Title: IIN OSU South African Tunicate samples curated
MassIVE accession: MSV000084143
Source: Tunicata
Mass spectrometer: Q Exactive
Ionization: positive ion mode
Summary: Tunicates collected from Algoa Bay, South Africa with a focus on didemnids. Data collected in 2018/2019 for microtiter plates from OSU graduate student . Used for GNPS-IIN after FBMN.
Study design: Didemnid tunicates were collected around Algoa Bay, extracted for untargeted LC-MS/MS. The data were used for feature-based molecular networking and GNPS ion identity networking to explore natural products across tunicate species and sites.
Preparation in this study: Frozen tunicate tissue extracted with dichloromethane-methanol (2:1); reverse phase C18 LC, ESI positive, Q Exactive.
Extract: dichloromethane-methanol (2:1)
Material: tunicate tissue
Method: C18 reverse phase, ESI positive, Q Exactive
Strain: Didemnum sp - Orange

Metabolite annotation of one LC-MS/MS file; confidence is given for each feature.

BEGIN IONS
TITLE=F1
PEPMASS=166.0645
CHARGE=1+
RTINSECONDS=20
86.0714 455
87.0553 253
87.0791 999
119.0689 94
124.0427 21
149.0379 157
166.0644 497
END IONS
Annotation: Ion C4H12N3O2S+, likely [M+H]+ of C4H11N3O2S; structure open.
Fragment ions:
- 86.0714 C3H8N3+ (CH4O2S lost)
- 87.0553 C3H7N2O+ (CH5NOS lost)
- 149.0379 C4H9N2O2S+ (NH3 lost)
- 166.0644 C4H12N3O2S+ (precursor)

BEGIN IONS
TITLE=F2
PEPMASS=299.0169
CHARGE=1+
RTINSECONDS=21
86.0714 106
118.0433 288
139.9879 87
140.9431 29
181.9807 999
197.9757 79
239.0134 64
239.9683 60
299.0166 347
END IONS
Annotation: Unknown.

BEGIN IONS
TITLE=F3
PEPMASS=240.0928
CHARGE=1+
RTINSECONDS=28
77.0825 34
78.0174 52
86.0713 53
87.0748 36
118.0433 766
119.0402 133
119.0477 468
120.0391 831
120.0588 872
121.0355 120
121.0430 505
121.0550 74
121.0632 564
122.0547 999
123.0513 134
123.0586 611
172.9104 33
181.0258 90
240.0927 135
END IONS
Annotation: No confident match or formula.
